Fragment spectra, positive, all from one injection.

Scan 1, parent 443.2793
strong (>30%): 425.2668 [C27H37O4+ loss of H2O] 443.2776 [C27H39O5+ (precursor)]
medium (5-30%): 81.0697 [C6H9+] 85.0646 [C5H9O+] 93.0697 [C7H9+] 95.0489 [C6H7O+] 95.0853 [C7H11+] 107.0853 [C8H11+] 109.0646 [C7H9O+] 113.0594 [C6H9O2+] 119.0853 [C9H11+] 121.0645 [C8H9O+] 121.1008 123.0801 [C8H11O+] 133.1008 [C10H13+] 145.1009 [C11H13+] 147.1164 [C11H15+] 159.1163 [C12H15+] 173.0957 [C12H13O+] 179.1062 [C11H15O2+] 217.1582 [C15H21O+] 227.1425 [C16H19O+] 265.1580 [C19H21O+] 283.1686 [C19H23O2+] 311.1995 [C21H27O2+] 367.2252 [C24H31O3+ loss of C3H8O2] 407.2563 [C27H35O3+ loss of 2 H2O] 426.2701
Interpretation: The ion is C27H39O5+. It comes off at 307 s.

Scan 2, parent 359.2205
strong (>30%): 109.1009 [C8H13+] 135.0437 [C8H7O2+] 341.2099 [C22H29O3+ loss of H2O]
medium (5-30%): 69.0698 [C5H9+] 81.0697 [C6H9+] 95.0489 [C6H7O+] 95.0853 [C7H11+] 97.0646 [C6H9O+] 107.0488 [C7H7O+] 107.0852 [C8H11+] 119.0852 [C9H11+] 121.1009 123.0437 [C7H7O2+] 133.1008 [C10H13+] 135.1164 [C10H15+] 145.1008 [C11H13+] 151.0385 [C8H7O3+] 161.0956 [C11H13O+] 175.1112 [C12H15O+] 187.1476 [C14H19+] 203.1060 [C13H15O2+] 217.1198 218.1227 225.1268 [C16H17O+] 231.1007 [C14H15O3+] 323.1992 [C22H27O2+ loss of 2 H2O] 342.2132 359.2206 [C22H31O4+ (precursor)]
Interpretation: The ion is C22H31O4+. It comes off at 314 s.

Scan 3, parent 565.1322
strong (>30%): 485.1217 [C28H21O8+ loss of CH4O4] 529.1120 [C29H21O10+ loss of 2 H2O]
medium (5-30%): 243.0646 [C14H11O4+] 271.0594 [C15H11O5+] 272.0668 273.0744 [C15H13O5+] 455.1115 [C27H19O7+] 470.0985 483.1060 [C28H19O8+ loss of CH6O4] 486.1266 501.1176 [C28H21O9+ loss of CH2O2 + H2O] 503.0901 530.1153
weak (<5%): 191.0335 244.0688 259.0601 442.1031 457.1309 487.1020 511.1024
Interpretation: Likely formula C29H24O12 ([M+H]+, ion C29H25O12+). It comes off at 313 s.
Candidates for C29H24O12 [M+H]+, with the chance of each: COc1cc(O)c(C(=O)O)c(-c2c(C)cc(O)c(O)c2-c2c(O)c(O)cc(C)c2-c2cc(O)cc(O)c2C(=O)O)c1 (in silico) (0.13); something else (0.87)

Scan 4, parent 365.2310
strong (>30%): 109.1009 [C8H13+] 121.1008 123.0437 [C7H7O2+] 141.0543 [C7H9O3+] 147.1164 [C11H15+] 189.1633 [C14H21+] 311.1994 [C21H27O2+ loss of 3 H2O] 329.2099 [C21H29O3+ loss of 2 H2O] 347.2203 [C21H31O4+ loss of H2O] 365.2308 [C21H33O5+ (precursor)]
medium (5-30%): 81.0696 [C6H9+] 95.0488 [C6H7O+] 95.0853 [C7H11+] 105.0696 [C8H9+] 107.0852 [C8H11+] 119.0852 [C9H11+] 125.0957 [C8H13O+] 133.1008 [C10H13+] 143.1062 [C8H15O2+] 145.1007 [C11H13+] 149.1321 [C11H17+] 187.1476 [C14H19+] 207.1738 [C14H23O+] 221.1163 [C13H17O3+] 243.1372 249.1473 [C15H21O3+] 293.1892 [C21H25O+ loss of H8O4] 347.0539
Interpretation: The ion is C21H33O5+. It comes off at 314 s.

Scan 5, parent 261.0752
strong (>30%): 261.0750 [C14H13O5+ (precursor)]
medium (5-30%): 177.0905 [C11H13O2+ loss of C3O3] 187.0748 [C12H11O2+ loss of C2H2O3] 205.0854 [C12H13O3+ loss of C2O2] 215.0697 [C13H11O3+ loss of CH2O2] 217.0853 [C13H13O3+ loss of CO2] 219.0645 [C12H11O4+ loss of C2H2O] 233.0802 [C13H13O4+ loss of CO] 243.0646 [C14H11O4+ loss of H2O]
weak (<5%): 81.0697 [C6H9+] 107.0853 119.0853 121.1009 123.0437 [C7H7O2+] 133.1009 145.1008 [C11H13+] 149.0956 159.0800 [C11H11O+] 159.1165 178.0939 187.1474 189.0904 [C12H13O2+ loss of C2O3] 191.0698 [C11H11O3+ loss of C3H2O2] 199.0749 [C13H11O2+ loss of CH2O3] 206.0884 215.1422 218.0890 243.1372
Interpretation: Likely formula C14H12O5 ([M+H]+, ion C14H13O5+). It comes off at 312 s.

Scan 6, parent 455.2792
strong (>30%): 69.0698 [C5H9+] 173.0957 [C12H13O+] 219.1009 [C13H15O3+] 437.2685 [C28H37O4+ loss of H2O] 455.2785 [C28H39O5+ (precursor)]
medium (5-30%): 71.0854 [C5H11+] 81.0697 [C6H9+] 83.0853 [C6H11+] 93.0697 [C7H9+] 95.0852 [C7H11+] 97.0645 [C6H9O+] 99.0803 [C6H11O+] 107.0853 [C8H11+] 109.1010 [C8H13+] 111.0801 [C7H11O+] 119.0854 [C9H11+] 121.1008 123.1164 [C9H15+] 145.1011 [C11H13+] 147.1165 [C11H15+] 171.0800 [C12H11O+] 203.1062 [C13H15O2+] 225.1268 [C16H17O+] 253.1218 [C17H17O2+] 275.0728 283.1685 [C19H23O2+] 419.2572 [C28H35O3+ loss of 2 H2O] 433.1299
Interpretation: The ion is C28H39O5+. It comes off at 322 s.

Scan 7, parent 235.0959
strong (>30%): 175.0749 [C11H11O2+ loss of C2H4O2] 189.0906 [C12H13O2+ loss of CH2O2] 191.0698 [C11H11O3+ loss of C2H4O] 217.0853 [C13H13O3+ loss of H2O] 235.0955 [C13H15O4+ (precursor)]
medium (5-30%): 161.0957 [C11H13O+ loss of C2H2O3] 174.0670 [C11H10O2+•] 175.1475 185.0592 [C12H9O2+ loss of CH6O2] 193.0491 [C10H9O4+ loss of C3H6] 218.0890
weak (<5%): 95.0853 107.0852 119.0854 121.1009 123.0437 129.0695 [C10H9+] 133.1009 [C10H13+] 147.1162 157.0645 158.0722 161.0594 161.1318 175.1104 192.0731 207.0643 217.0498 217.1207
Interpretation: Likely formula C13H14O4 ([M+H]+, ion C13H15O4+). It comes off at 312 s.

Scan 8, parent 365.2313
strong (>30%): 81.0697 [C6H9+] 95.0489 [C6H7O+] 95.0853 [C7H11+] 107.0853 [C8H11+] 109.1010 [C8H13+] 119.0853 [C9H11+] 121.1009 123.0437 [C7H7O2+] 133.1009 [C10H13+] 141.0542 [C7H9O3+] 147.1165 [C11H15+] 189.1634 [C14H21+] 311.1998 [C21H27O2+ loss of 3 H2O] 319.0592 329.2102 [C21H29O3+ loss of 2 H2O] 347.0542 347.2204 [C21H31O4+ loss of H2O] 365.2304 [C21H33O5+ (precursor)]
medium (5-30%): 69.0698 [C5H9+] 99.0802 [C6H11O+] 123.1165 [C9H15+] 135.1165 [C10H15+] 145.1008 [C11H13+] 149.1322 [C11H17+] 159.1164 [C12H15+] 187.1477 [C14H19+] 221.1165 [C13H17O3+] 237.1104
Interpretation: The ion is C21H33O5+. Likely class: Prenol lipids. It comes off at 303 s.

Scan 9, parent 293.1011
strong (>30%): 257.0801 [C15H13O4+ loss of 2 H2O] 275.0907 [C15H15O5+ loss of H2O]
medium (5-30%): 201.0905 [C13H13O2+ loss of C2H4O4] 213.0905 [C14H13O2+ loss of CH4O4] 229.0853 [C14H13O3+ loss of CH2O2 + H2O] 239.0695 [C15H11O3+ loss of 3 H2O] 258.0836
weak (<5%): 69.0334 [C4H5O+] 197.0592 [C13H9O2+ loss of C2H8O4] 198.0668 203.1060 [C13H15O2+ loss of C2H2O4] 211.0749 [C14H11O2+ loss of CH6O4] 215.0697 [C13H11O3+ loss of C2H6O3] 225.0539 [C14H9O3+ loss of CH8O3] 231.1009 [C14H15O3+ loss of CH2O3] 247.0958 274.0787 276.0936 293.1013 [C15H17O6+ (precursor)]
Interpretation: [M+H]+, C15H16O6, COc1cc(O)c2c(c1)C1=CC(O)C(O)CC1(C)OC2=O, Altenuene [level 2]. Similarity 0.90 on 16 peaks. It comes off at 319 s.

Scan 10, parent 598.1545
strong (>30%): 243.0645 [C14H11O4+] 271.0594 [C15H11O5+]
medium (5-30%): 218.0806 [C12H12NO3+] 219.0647 [C12H11O4+] 244.0680 293.0649 [C14H13O7+] 475.1001 [C26H19O9+] 563.1163 [C29H23O12+ loss of H2O + NH3] 579.2912
weak (<5%): 191.0697 193.0491 217.0490 231.0649 247.0593 255.0643 272.0642 273.0742 [C15H13O5+] 275.0561 564.1191 580.2944
Interpretation: Likely formula C29H24O13 ([M+NH4]+, ion C29H28NO13+). It comes off at 306 s.

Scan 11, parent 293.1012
strong (>30%): 257.0801 [C15H13O4+ loss of 2 H2O]
medium (5-30%): 201.0905 [C13H13O2+ loss of C2H4O4] 213.0904 [C14H13O2+ loss of CH4O4] 229.0853 [C14H13O3+ loss of CH2O2 + H2O] 239.0695 [C15H11O3+ loss of 3 H2O] 258.0836 275.0907 [C15H15O5+ loss of H2O]
weak (<5%): 69.0334 [C4H5O+] 197.0592 [C13H9O2+ loss of C2H8O4] 198.0669 203.1061 [C13H15O2+ loss of C2H2O4] 211.0747 [C14H11O2+ loss of CH6O4] 225.0542 [C14H9O3+ loss of CH8O3] 231.1009 [C14H15O3+ loss of CH2O3] 247.0959 274.0790 275.2009 276.0937 293.1010 [C15H17O6+ (precursor)]
Interpretation: [M+H]+ of Altenuene (C15H16O6); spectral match. COc1cc(O)c2c(c1)C1=CC(O)C(O)CC1(C)OC2=O. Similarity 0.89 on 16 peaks. It comes off at 308 s.

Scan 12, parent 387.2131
strong (>30%): 387.2129 [C21H32NaO5+ (precursor)]
medium (5-30%): 247.1661 [C14H24NaO2+]
weak (<5%): 81.0696 [C6H9+] 95.0488 95.0853 97.0645 105.0696 107.0853 [C8H11+] 109.1010 119.0854 121.1006 123.0437 133.1009 145.1007 [C11H13+] 147.1167 159.1163 161.1320 163.0362 [C7H8NaO3+] 173.1320 185.1319 187.1477 [C14H19+] 199.1481 221.1143 248.1695 309.1837 327.1942 [C21H27O3+ loss of H5NaO2] 368.2650 369.2030 [C21H30NaO4+ loss of H2O]
Interpretation: Likely formula C21H32O5 ([M+Na]+, ion C21H32NaO5+). It comes off at 314 s.

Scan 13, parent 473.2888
strong (>30%): 69.0698 [C5H9+] 81.0697 [C6H9+] 83.0853 [C6H11+] 93.0697 [C7H9+] 95.0852 [C7H11+] 97.0646 [C6H9O+] 107.0852 [C8H11+] 121.1008 145.1008 [C11H13+] 159.0800 [C11H11O+] 219.1007 [C13H15O3+] 437.2677 [C28H37O4+ loss of 2 H2O] 455.2779 [C28H39O5+ loss of H2O] 473.2900 [C28H41O6+ (precursor)]
medium (5-30%): 57.0700 [C4H9+] 71.0491 [C4H7O+] 71.0854 [C5H11+] 109.1010 [C8H13+] 111.0803 [C7H11O+] 119.0853 [C9H11+] 123.1164 [C9H15+] 133.1008 [C10H13+] 135.1163 [C10H15+] 137.1322 [C10H17+] 147.1164 [C11H15+] 159.1162 [C12H15+] 171.0801 [C12H11O+] 205.0853 [C12H13O3+]
Interpretation: The ion is C28H41O6+. It comes off at 322 s.

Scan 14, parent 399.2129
strong (>30%): 245.1505 [C14H22NaO2+] 399.2132 [C22H32NaO5+ (precursor)]
medium (5-30%): 177.0517 [C8H10NaO3+] 246.1539
weak (<5%): 109.1010 137.0570 [C6H10NaO2+] 193.0466 [C8H10NaO4+] 229.1591 297.1588 325.1534 339.1191
Interpretation: Likely formula C22H32O5 ([M+Na]+, ion C22H32NaO5+). It comes off at 311 s.

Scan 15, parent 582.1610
strong (>30%): 243.0645 [C14H11O4+] 485.1215 [C28H21O8+ loss of CH7NO4] 529.1115 [C29H21O10+ loss of 2 H2O + NH3]
medium (5-30%): 244.0679 271.0593 [C15H11O5+] 272.0666 [C15H12O5+•] 273.0748 [C15H13O5+] 455.1114 [C27H19O7+] 483.1058 [C28H19O8+ loss of CH9NO4] 486.1269 501.1165 [C28H21O9+ loss of CH7NO3] 530.1152
weak (<5%): 219.0645 231.0648 247.0596 257.0443 259.0596 275.0552 442.1024 457.1274 470.0980 473.1225 487.1014 511.1013 547.1229
Interpretation: Likely formula C29H24O12 ([M+NH4]+, ion C29H28NO12+). It comes off at 305 s.

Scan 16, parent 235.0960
strong (>30%): 175.0749 [C11H11O2+ loss of C2H4O2] 189.0906 [C12H13O2+ loss of CH2O2] 191.0697 [C11H11O3+ loss of C2H4O] 217.0853 [C13H13O3+ loss of H2O] 235.0954 [C13H15O4+ (precursor)]
medium (5-30%): 95.0853 [C7H11+] 107.0852 [C8H11+] 119.0852 [C9H11+] 121.1008 133.1009 [C10H13+] 147.1164 [C11H15+ loss of C2O4] 161.0956 [C11H13O+ loss of C2H2O3] 161.1319 174.0670 [C11H10O2+•] 185.0593 [C12H9O2+ loss of CH6O2] 193.0491 [C10H9O4+ loss of C3H6] 217.1210 218.0887
weak (<5%): 81.0697 [C6H9+] 93.0696 [C7H9+] 95.0489 105.0697 [C8H9+] 123.0437 129.0696 [C10H9+] 161.0596 175.1101 189.1265 199.1112
Interpretation: Likely formula C13H14O4 ([M+H]+, ion C13H15O4+). It comes off at 322 s.

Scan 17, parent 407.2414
strong (>30%): 109.1009 [C8H13+] 119.0853 [C9H11+] 123.0437 [C7H7O2+] 133.1008 [C10H13+] 189.1633 [C14H21+] 249.1838 [C16H25O2+] 311.1995 [C21H27O2+ loss of C2H8O4] 329.2099 [C21H29O3+ loss of C2H6O3] 343.1892 [C21H27O4+ loss of C2H8O2] 371.2204 [C23H31O4+ loss of 2 H2O] 389.2310 [C23H33O5+ loss of H2O] 407.2427 [C23H35O6+ (precursor)]
medium (5-30%): 81.0697 [C6H9+] 95.0489 [C6H7O+] 95.0853 [C7H11+] 107.0853 [C8H11+] 121.1008 141.0543 [C7H9O3+] 145.1007 [C11H13+] 147.1164 [C11H15+] 201.0905 [C13H13O2+] 203.1425 [C14H19O+] 213.1267 [C15H17O+] 221.1162 [C13H17O3+] 231.1373 [C15H19O2+] 241.1218 293.1893 [C21H25O+] 347.2206 [C21H31O4+ loss of C2H4O2]
Interpretation: The ion is C23H35O6+. It comes off at 318 s.

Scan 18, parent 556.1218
strong (>30%): 538.1120 [C30H20NO9+ loss of H2O]
medium (5-30%): 466.1274 [C28H20NO6+ loss of C2H2O4] 476.1116 [C29H18NO6+ loss of CH4O4] 479.0985 492.1068 [C29H18NO7+ loss of CH2O2 + H2O] 494.1221 [C29H20NO7+ loss of CH2O3] 539.1153 556.1222 [C30H22NO10+ (precursor)]
weak (<5%): 433.0929 448.1178 [C28H18NO5+] 451.1035 461.0880 464.1137 477.1194 495.0866 520.1014 [C30H18NO8+ loss of 2 H2O]
Interpretation: The ion is C30H22NO10+. It comes off at 307 s.

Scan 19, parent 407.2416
strong (>30%): 109.1009 [C8H13+] 189.1633 [C14H21+] 311.1995 [C21H27O2+ loss of C2H8O4] 329.2101 [C21H29O3+ loss of C2H6O3]
medium (5-30%): 81.0697 [C6H9+] 95.0489 [C6H7O+] 95.0853 [C7H11+] 105.0696 [C8H9+] 107.0853 [C8H11+] 119.0853 [C9H11+] 121.1009 123.0437 [C7H7O2+] 133.1009 [C10H13+] 141.0543 [C7H9O3+] 145.1008 [C11H13+] 147.1164 [C11H15+] 187.1477 [C14H19+] 201.1631 [C15H21+] 221.1164 [C13H17O3+] 247.1320 [C15H19O3+] 249.1845 [C16H25O2+] 273.1479 [C17H21O3+] 293.1892 [C21H25O+] 330.2134 347.2202 [C21H31O4+ loss of C2H4O2] 371.2203 [C23H31O4+ loss of 2 H2O] 389.2310 [C23H33O5+ loss of H2O] 407.2418 [C23H35O6+ (precursor)]
Interpretation: Likely formula C23H34O6 ([M+H]+, ion C23H35O6+). Likely class: Prenol lipids. It comes off at 307 s.

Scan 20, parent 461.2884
strong (>30%): 85.0646 [C5H9O+] 113.0594 [C6H9O2+] 283.1687 [C19H23O2+] 407.2567 [C27H35O3+ loss of 3 H2O] 425.2673 [C27H37O4+ loss of 2 H2O] 443.2777 [C27H39O5+ loss of H2O] 461.2905 [C27H41O6+ (precursor)]
medium (5-30%): 55.0181 [C3H3O+] 67.0542 [C5H7+] 95.0489 [C6H7O+] 95.0853 [C7H11+] 123.0801 [C8H11O+] 145.1008 [C11H13+] 173.0955 [C12H13O+] 265.1579 284.1720 311.1995 [C21H27O2+] 313.2156 [C21H29O2+] 329.2099 [C21H29O3+] 349.2149 [C24H29O2+] 357.2046 [C22H29O4+] 367.2258 [C24H31O3+ loss of C3H10O3] 385.2362 [C24H33O4+ loss of C3H8O2] 389.2462 [C27H33O2+ loss of H8O4] 408.2600 426.2704 444.2810
weak (<5%): 121.1009
Interpretation: The ion is C27H41O6+. It comes off at 310 s.

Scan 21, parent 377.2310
strong (>30%): 69.0698 [C5H9+] 81.0697 [C6H9+] 95.0489 [C6H7O+] 95.0853 [C7H11+] 107.0853 [C8H11+] 109.1009 [C8H13+] 119.0852 [C9H11+] 121.1009 123.0437 [C7H7O2+] 133.1009 [C10H13+] 135.0801 [C9H11O+] 137.0958 [C9H13O+] 145.1008 [C11H13+] 147.1164 [C11H15+] 155.0700 [C8H11O3+] 159.1164 [C12H15+] 187.1476 [C14H19+] 205.1582 [C14H21O+] 291.1564 341.2102 [C22H29O3+ loss of 2 H2O] 359.2209 [C22H31O4+ loss of H2O] 360.0858 377.2315 [C22H33O5+ (precursor)]
medium (5-30%): 93.0696 [C7H9+] 125.0593 [C7H9O2+] 205.0491 [C11H9O4+] 213.1267 [C15H17O+] 299.1992 [C20H27O2+ loss of C2H6O3]
Interpretation: The ion is C22H33O5+. Likely class: Prenol lipids. It comes off at 313 s.

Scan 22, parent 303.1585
strong (>30%): 113.0594 [C6H9O2+] 201.0905 [C13H13O2+] 243.1373 [C16H19O2+ loss of C2H4O2] 303.1582 [C18H23O4+ (precursor)]
medium (5-30%): 97.0282 [C5H5O2+] 105.0696 [C8H9+] 107.0853 [C8H11+] 123.0437 [C7H7O2+] 131.0852 [C10H11+] 133.1008 [C10H13+] 145.1008 [C11H13+] 149.0594 [C9H9O2+] 159.1164 [C12H15+] 161.0592 [C10H9O2+] 173.1320 [C13H17+] 175.0749 [C11H11O2+] 231.0647 [C13H11O4+ loss of C5H12] 244.1407 261.0747 262.0784 271.0594 285.0748
weak (<5%): 119.0852 [C9H11+] 147.1164 [C11H15+] 215.1063 [C14H15O2+ loss of C4H8O2] 215.1422 [C15H19O+ loss of C3H4O3] 225.1267 [C16H17O+ loss of C2H6O3] 257.0438
Interpretation: The ion is C18H23O4+. It comes off at 303 s.

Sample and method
Organism: Alternaria
Acquired on: Q Exactive
Study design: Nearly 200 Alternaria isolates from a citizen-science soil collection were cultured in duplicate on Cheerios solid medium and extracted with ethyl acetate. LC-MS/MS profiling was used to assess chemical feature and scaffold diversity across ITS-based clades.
Extract: ethyl acetate
Time: 3 weeks
Method: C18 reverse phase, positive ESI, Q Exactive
Material: fungal culture extract
Dataset: Chemical and Genetic Fungal Diversity
